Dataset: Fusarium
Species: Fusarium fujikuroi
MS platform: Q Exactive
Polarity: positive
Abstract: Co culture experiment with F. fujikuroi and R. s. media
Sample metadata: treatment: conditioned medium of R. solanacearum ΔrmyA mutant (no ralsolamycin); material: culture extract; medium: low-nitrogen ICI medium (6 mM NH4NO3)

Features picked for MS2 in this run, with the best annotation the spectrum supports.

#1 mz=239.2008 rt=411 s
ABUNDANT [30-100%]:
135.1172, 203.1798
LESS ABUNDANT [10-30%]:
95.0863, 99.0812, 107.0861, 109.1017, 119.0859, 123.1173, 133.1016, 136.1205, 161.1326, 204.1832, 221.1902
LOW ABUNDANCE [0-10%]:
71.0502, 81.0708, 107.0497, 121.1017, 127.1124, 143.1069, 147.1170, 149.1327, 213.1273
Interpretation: Ion C15H27O2+, likely [M+H]+ of C15H26O2; structure open. (p = 0.75).
Ranked candidates for C15H26O2 [M+H]+: 22% Bisabolol oxide A, CC1=CCC(C2(C)CCC(O)C(C)(C)O2)CC1 | 7% Bisabolol oxide B, CC1=CCC(C2(C)CCC(C(C)(C)O)O2)CC1 | 5% Armillariol A, CC1=CCC(C(C)=CCC(O)C(C)(C)O)CC1 | 66% none of these
Peak assignments: 71.0502 = C4H7O+ | 81.0708 = C6H9+ | 95.0863 = C7H11+ | 99.0812 = C6H11O+ | 107.0497 = C7H7O+ | 107.0861 = C8H11+ | 109.1017 = C8H13+ | 119.0859 = C9H11+ | 121.1017 = C9H13+ | 123.1173 = C9H15+ | 127.1124 = C8H15O+ | 135.1172 = C10H15+ | 143.1069 = C8H15O2+ | 149.1327 = C11H17+ | 161.1326 = C12H17+ | 203.1798 = C15H23+ | 221.1902 = C15H25O+

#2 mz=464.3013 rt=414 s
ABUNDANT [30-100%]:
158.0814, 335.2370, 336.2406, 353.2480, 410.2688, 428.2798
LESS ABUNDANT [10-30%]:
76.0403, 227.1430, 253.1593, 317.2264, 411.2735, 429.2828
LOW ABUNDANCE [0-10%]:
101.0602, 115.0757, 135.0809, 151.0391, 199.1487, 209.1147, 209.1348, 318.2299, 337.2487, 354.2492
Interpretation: Composition C26H42NO6+; not identified further. Likely class: Steroids and steroid derivatives. (p = 0.93).
Peak assignments: 76.0403 = C2H6NO2+ | 101.0602 = C5H9O2+ | 115.0757 = C6H11O2+ | 135.0809 = C9H11O+ | 151.0391 = C8H7O3+ | 158.0814 = C7H12NO3+ | 199.1487 = C15H19+ | 227.1430 = C16H19O+ | 253.1593 = C18H21O+ | 317.2264 = C24H29+ | 335.2370 = C24H31O+ | 353.2480 = C24H33O2+ | 410.2688 = C26H36NO3+ | 428.2798 = C26H38NO4+

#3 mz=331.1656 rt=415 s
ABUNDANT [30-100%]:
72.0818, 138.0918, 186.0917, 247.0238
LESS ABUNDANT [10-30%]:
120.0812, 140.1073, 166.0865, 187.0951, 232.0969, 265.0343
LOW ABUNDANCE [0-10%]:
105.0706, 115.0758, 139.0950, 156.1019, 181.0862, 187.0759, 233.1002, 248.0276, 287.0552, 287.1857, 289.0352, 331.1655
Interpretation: Composition C18H23N2O4+; not identified further. Likely class: Carboxylic acids and derivatives. (p = 1.00).
Peak assignments: 72.0818 = C4H10N+ | 105.0706 = C8H9+ | 115.0758 = C6H11O2+ | 120.0812 = C8H10N+ | 138.0918 = C8H12NO+ | 140.1073 = C8H14NO+ | 156.1019 = C8H14NO2+ | 166.0865 = C9H12NO2+ | 181.0862 = C10H13O3+ | 186.0917 = C12H12NO+ | 187.0759 = C12H11O2+ | 232.0969 = C13H14NO3+ | 331.1655 = C18H23N2O4+ (precursor)

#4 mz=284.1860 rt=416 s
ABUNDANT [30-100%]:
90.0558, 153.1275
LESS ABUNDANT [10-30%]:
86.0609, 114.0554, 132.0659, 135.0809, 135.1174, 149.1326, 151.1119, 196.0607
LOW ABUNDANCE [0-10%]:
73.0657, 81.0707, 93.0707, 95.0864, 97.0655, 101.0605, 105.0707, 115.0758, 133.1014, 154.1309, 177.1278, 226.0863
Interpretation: Composition C15H26NO4+; not identified further. Likely class: Carboxylic acids and derivatives. (p = 0.99).
Peak assignments: 73.0657 = C4H9O+ | 81.0707 = C6H9+ | 86.0609 = C4H8NO+ | 90.0558 = C3H8NO2+ | 93.0707 = C7H9+ | 95.0864 = C7H11+ | 97.0655 = C6H9O+ | 101.0605 = C5H9O2+ | 105.0707 = C8H9+ | 114.0554 = C5H8NO2+ | 115.0758 = C6H11O2+ | 132.0659 = C5H10NO3+ | 133.1014 = C10H13+ | 135.0809 = C9H11O+ | 135.1174 = C10H15+ | 149.1326 = C11H17+ | 151.1119 = C10H15O+ | 153.1275 = C10H17O+ | 177.1278 = C12H17O+

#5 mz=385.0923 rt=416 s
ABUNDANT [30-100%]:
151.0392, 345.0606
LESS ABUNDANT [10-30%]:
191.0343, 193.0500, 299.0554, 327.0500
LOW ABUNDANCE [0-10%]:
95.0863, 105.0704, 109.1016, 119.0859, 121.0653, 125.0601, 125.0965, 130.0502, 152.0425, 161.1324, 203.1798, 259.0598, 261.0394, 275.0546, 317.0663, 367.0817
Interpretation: Ion C20H17O8+, likely [M+H]+ of C20H16O8; structure open. Likely class: Benzene and substituted derivatives. (p = 0.95).
Ranked candidates for C20H16O8 [M+H]+: 18% SEK 15, Cc1cc(O)cc(O)c1C(=O)c1c(O)cc(O)cc1Cc1cc(O)cc(=O)o1 | 82% none of these
Peak assignments: 125.0601 = C7H9O2+ | 151.0392 = C8H7O3+ | 191.0343 = C10H7O4+ | 193.0500 = C10H9O4+ | 261.0394 = C13H9O6+ | 299.0554 = C16H11O6+ | 327.0500 = C17H11O7+ | 345.0606 = C17H13O8+ | 367.0817 = C20H15O7+

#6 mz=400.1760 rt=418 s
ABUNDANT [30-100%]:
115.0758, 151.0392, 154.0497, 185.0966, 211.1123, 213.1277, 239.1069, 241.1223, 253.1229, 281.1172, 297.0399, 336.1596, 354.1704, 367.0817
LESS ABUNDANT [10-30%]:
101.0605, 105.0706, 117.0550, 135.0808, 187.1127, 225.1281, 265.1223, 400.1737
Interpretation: Ion C22H26NO6+, likely [M+H]+ of C22H25NO6; structure open. (p = 0.77).
Peak assignments: 101.0605 = C5H9O2+ | 105.0706 = C8H9+ | 115.0758 = C6H11O2+ | 117.0550 = C5H9O3+ | 135.0808 = C9H11O+ | 151.0392 = C8H7O3+ | 154.0497 = C7H8NO3+ | 185.0966 = C13H13O+ | 187.1127 = C13H15O+ | 211.1123 = C15H15O+ | 213.1277 = C15H17O+ | 225.1281 = C16H17O+ | 239.1069 = C16H15O2+ | 241.1223 = C16H17O2+ | 253.1229 = C17H17O2+ | 265.1223 = C18H17O2+ | 281.1172 = C18H17O3+ | 336.1596 = C21H22NO3+ | 354.1704 = C21H24NO4+ | 400.1737 = C22H26NO6+ (precursor)

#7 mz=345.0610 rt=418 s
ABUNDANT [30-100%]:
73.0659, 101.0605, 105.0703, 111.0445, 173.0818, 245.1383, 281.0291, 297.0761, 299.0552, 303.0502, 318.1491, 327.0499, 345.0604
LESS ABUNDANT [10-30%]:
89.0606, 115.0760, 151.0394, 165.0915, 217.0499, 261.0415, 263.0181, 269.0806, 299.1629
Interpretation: Precursor ion composition C17H13O8+; no structure assigned. May be an in-source fragment of 5.
Peak assignments: 111.0445 = C6H7O2+ | 151.0394 = C8H7O3+ | 217.0499 = C12H9O4+ | 261.0415 = C13H9O6+ | 281.0291 = C12H9O8+ | 299.0552 = C16H11O6+ | 303.0502 = C15H11O7+ | 327.0499 = C17H11O7+ | 345.0604 = C17H13O8+ (precursor)

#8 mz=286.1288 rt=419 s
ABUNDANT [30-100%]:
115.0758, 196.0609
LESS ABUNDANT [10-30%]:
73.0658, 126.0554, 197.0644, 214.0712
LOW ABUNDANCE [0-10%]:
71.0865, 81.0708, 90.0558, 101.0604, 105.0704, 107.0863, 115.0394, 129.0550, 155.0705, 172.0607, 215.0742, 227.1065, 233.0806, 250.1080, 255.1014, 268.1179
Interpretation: Ion C13H20NO6+, likely [M+H]+ of C13H19NO6; structure open. (p = 0.83).
Peak assignments: 73.0658 = C4H9O+ | 90.0558 = C3H8NO2+ | 101.0604 = C5H9O2+ | 115.0394 = C5H7O3+ | 115.0758 = C6H11O2+ | 126.0554 = C6H8NO2+ | 155.0705 = C8H11O3+ | 172.0607 = C7H10NO4+ | 196.0609 = C9H10NO4+ | 214.0712 = C9H12NO5+ | 268.1179 = C13H18NO5+

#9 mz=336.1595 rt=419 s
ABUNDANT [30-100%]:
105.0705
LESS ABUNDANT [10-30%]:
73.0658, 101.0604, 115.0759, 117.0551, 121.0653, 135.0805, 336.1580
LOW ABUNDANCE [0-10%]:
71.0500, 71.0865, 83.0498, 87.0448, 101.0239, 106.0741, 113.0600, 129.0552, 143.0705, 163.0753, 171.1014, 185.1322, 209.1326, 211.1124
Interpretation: Composition C21H22NO3+; not identified further. Possibly formed in the source. (p = 0.93).
Peak assignments: 71.0500 = C4H7O+ | 71.0865 = C5H11+ | 73.0658 = C4H9O+ | 83.0498 = C5H7O+ | 87.0448 = C4H7O2+ | 101.0239 = C4H5O3+ | 101.0604 = C5H9O2+ | 105.0705 = C8H9+ | 113.0600 = C6H9O2+ | 115.0759 = C6H11O2+ | 117.0551 = C5H9O3+ | 121.0653 = C8H9O+ | 129.0552 = C6H9O3+ | 135.0805 = C9H11O+ | 143.0705 = C7H11O3+ | 163.0753 = C10H11O2+ | 171.1014 = C9H15O3+ | 185.1322 = C14H17+ | 209.1326 = C16H17+ | 211.1124 = C15H15O+ | 336.1580 = C21H22NO3+ (precursor)

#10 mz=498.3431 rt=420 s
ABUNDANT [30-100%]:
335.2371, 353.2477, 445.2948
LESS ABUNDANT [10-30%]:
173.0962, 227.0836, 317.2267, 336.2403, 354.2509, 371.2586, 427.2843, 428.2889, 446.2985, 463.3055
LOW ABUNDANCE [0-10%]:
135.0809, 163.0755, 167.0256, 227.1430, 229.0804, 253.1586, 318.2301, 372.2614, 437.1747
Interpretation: Ion C27H48NO7+, likely [M+NH4]+ of C27H44O7; structure open. Likely class: Steroids and steroid derivatives. (p = 0.93).
Ranked candidates for C27H44O7 [M+NH4]+: 20% CC(CCC(=O)OCC(O)CO)C1CCC2C3C(=O)CC4CC(O)CCC4(C)C3CC(O)C12C (in silico) | 80% none of these
Peak assignments: 135.0809 = C9H11O+ | 163.0755 = C10H11O2+ | 173.0962 = C12H13O+ | 227.1430 = C16H19O+ | 253.1586 = C18H21O+ | 335.2371 = C24H31O+ | 353.2477 = C24H33O2+ | 371.2586 = C24H35O3+ | 427.2843 = C27H39O4+ | 445.2948 = C27H41O5+ | 463.3055 = C27H43O6+

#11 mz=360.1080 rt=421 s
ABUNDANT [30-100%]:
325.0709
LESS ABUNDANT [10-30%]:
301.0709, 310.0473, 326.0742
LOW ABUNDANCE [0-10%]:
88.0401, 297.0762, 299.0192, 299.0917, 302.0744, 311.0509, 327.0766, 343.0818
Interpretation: Best ion formula, uncertain: C18H18NO7+. (p = 0.64).
Peak assignments: 301.0709 = C16H13O6+ | 310.0473 = C17H10O6+• | 325.0709 = C18H13O6+

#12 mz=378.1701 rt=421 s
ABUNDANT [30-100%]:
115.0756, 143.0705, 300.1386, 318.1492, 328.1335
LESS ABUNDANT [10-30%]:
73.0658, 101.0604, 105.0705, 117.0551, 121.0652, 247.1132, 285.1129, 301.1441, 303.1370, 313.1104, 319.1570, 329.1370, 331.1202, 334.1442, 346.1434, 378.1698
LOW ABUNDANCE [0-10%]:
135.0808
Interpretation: Best ion formula, uncertain: C23H24NO4+. (p = 0.82).
Peak assignments: 73.0658 = C4H9O+ | 101.0604 = C5H9O2+ | 105.0705 = C8H9+ | 115.0756 = C6H11O2+ | 117.0551 = C5H9O3+ | 121.0652 = C8H9O+ | 135.0808 = C9H11O+ | 143.0705 = C7H11O3+ | 247.1132 = C18H15O+ | 285.1129 = C17H17O4+ | 300.1386 = C21H18NO+ | 313.1104 = C21H15NO2+• | 318.1492 = C21H20NO2+ | 319.1570 = C21H21NO2+• | 328.1335 = C22H18NO2+ | 331.1202 = C21H17NO3+• | 334.1442 = C21H20NO3+ | 378.1698 = C23H24NO4+ (precursor)

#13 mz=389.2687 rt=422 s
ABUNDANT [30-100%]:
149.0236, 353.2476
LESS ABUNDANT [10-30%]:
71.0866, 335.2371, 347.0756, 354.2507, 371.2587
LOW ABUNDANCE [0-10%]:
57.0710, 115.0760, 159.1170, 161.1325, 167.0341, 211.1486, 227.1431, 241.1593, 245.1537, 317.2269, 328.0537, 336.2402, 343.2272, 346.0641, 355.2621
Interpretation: Composition C24H37O4+; not identified further. (p = 0.99).
Peak assignments: 57.0710 = C4H9+ | 71.0866 = C5H11+ | 115.0760 = C6H11O2+ | 149.0236 = C8H5O3+ | 159.1170 = C12H15+ | 161.1325 = C12H17+ | 167.0341 = C8H7O4+ | 245.1537 = C16H21O2+ | 317.2269 = C24H29+ | 335.2371 = C24H31O+ | 343.2272 = C22H31O3+ | 353.2476 = C24H33O2+ | 371.2587 = C24H35O3+

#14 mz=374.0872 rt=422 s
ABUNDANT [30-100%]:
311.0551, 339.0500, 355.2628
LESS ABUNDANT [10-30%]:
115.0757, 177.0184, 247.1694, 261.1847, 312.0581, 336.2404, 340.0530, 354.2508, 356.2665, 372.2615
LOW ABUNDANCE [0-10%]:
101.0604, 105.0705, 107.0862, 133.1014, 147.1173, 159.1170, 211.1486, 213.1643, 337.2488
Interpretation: Ion C18H16NO8+, likely [M+NH4]+ of C18H12O8; structure open. (p = 0.95).
Peak assignments: 101.0604 = C5H9O2+ | 105.0705 = C8H9+ | 107.0862 = C8H11+ | 177.0184 = C9H5O4+ | 311.0551 = C17H11O6+ | 339.0500 = C18H11O7+

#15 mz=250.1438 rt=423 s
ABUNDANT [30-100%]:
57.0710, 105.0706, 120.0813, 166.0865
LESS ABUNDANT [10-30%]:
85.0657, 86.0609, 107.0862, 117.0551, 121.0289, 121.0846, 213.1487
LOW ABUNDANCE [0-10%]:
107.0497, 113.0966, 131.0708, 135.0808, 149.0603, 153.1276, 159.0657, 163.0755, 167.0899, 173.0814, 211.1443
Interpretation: Composition C14H20NO3+; not identified further. Likely class: Carboxylic acids and derivatives. (p = 1.00).
Peak assignments: 57.0710 = C4H9+ | 85.0657 = C5H9O+ | 86.0609 = C4H8NO+ | 105.0706 = C8H9+ | 107.0497 = C7H7O+ | 107.0862 = C8H11+ | 113.0966 = C7H13O+ | 117.0551 = C5H9O3+ | 120.0813 = C8H10N+ | 121.0289 = C7H5O2+ | 131.0708 = C6H11O3+ | 135.0808 = C9H11O+ | 149.0603 = C9H9O2+ | 153.1276 = C10H17O+ | 163.0755 = C10H11O2+ | 166.0865 = C9H12NO2+

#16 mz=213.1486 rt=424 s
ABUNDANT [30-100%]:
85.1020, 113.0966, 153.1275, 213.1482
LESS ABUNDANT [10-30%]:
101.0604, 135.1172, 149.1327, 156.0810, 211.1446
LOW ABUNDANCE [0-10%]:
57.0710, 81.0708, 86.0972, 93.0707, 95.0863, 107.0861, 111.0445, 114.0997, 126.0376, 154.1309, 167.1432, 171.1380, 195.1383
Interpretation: Composition C12H21O3+; not identified further. (p = 0.99).
Peak assignments: 57.0710 = C4H9+ | 81.0708 = C6H9+ | 85.1020 = C6H13+ | 93.0707 = C7H9+ | 95.0863 = C7H11+ | 101.0604 = C5H9O2+ | 107.0861 = C8H11+ | 111.0445 = C6H7O2+ | 113.0966 = C7H13O+ | 135.1172 = C10H15+ | 149.1327 = C11H17+ | 153.1275 = C10H17O+ | 167.1432 = C11H19O+ | 171.1380 = C10H19O2+ | 195.1383 = C12H19O2+

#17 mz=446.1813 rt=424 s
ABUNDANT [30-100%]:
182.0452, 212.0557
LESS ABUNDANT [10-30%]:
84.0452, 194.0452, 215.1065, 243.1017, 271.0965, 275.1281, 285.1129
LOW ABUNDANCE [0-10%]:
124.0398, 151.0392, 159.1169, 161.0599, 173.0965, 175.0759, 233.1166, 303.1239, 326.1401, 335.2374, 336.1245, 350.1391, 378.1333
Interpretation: Ion C23H28NO8+, likely [M+H]+ of C23H27NO8; structure open. (p = 0.80).
Peak assignments: 84.0452 = C4H6NO+ | 124.0398 = C6H6NO2+ | 151.0392 = C8H7O3+ | 159.1169 = C12H15+ | 161.0599 = C10H9O2+ | 173.0965 = C12H13O+ | 175.0759 = C11H11O2+ | 182.0452 = C8H8NO4+ | 194.0452 = C9H8NO4+ | 212.0557 = C9H10NO5+ | 215.1065 = C14H15O2+ | 243.1017 = C15H15O3+ | 271.0965 = C16H15O4+ | 275.1281 = C16H19O4+ | 285.1129 = C17H17O4+ | 303.1239 = C17H19O5+ | 326.1401 = C19H20NO4+ | 336.1245 = C20H18NO4+ | 350.1391 = C21H20NO4+ | 378.1333 = C22H20NO5+

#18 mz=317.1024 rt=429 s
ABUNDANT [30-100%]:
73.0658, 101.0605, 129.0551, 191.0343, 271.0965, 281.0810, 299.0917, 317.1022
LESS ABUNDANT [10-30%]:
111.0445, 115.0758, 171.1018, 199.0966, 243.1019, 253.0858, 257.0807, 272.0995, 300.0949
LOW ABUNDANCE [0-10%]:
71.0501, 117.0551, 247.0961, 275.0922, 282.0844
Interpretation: Ion C17H17O6+, likely [M+H]+ of C17H16O6; structure open. (p = 0.85).
Peak assignments: 71.0501 = C4H7O+ | 73.0658 = C4H9O+ | 101.0605 = C5H9O2+ | 111.0445 = C6H7O2+ | 115.0758 = C6H11O2+ | 117.0551 = C5H9O3+ | 129.0551 = C6H9O3+ | 191.0343 = C10H7O4+ | 243.1019 = C15H15O3+ | 253.0858 = C16H13O3+ | 257.0807 = C15H13O4+ | 271.0965 = C16H15O4+ | 275.0922 = C15H15O5+ | 281.0810 = C17H13O4+ | 299.0917 = C17H15O5+ | 317.1022 = C17H17O6+ (precursor)

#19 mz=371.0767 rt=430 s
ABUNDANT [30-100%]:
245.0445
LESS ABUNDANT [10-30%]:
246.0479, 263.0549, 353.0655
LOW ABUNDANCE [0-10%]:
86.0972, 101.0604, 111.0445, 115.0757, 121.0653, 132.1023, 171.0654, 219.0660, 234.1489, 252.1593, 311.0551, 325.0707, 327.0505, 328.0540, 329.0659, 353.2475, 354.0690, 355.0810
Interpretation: Best ion formula, uncertain: C19H15O8+. (p = 0.84).
Peak assignments: 121.0653 = C8H9O+ | 245.0445 = C13H9O5+ | 263.0549 = C13H11O6+ | 311.0551 = C17H11O6+ | 325.0707 = C18H13O6+ | 327.0505 = C17H11O7+ | 329.0659 = C17H13O7+ | 353.0655 = C19H13O7+

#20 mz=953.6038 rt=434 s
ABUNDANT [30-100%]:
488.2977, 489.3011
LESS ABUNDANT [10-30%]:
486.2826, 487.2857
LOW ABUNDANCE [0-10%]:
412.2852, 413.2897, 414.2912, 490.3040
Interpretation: Composition C52H86N2NaO12+; not identified further. Another ion of the same compound would help confirm this. (p = 0.92).
Peak assignments: 488.2977 = C35H38NO+
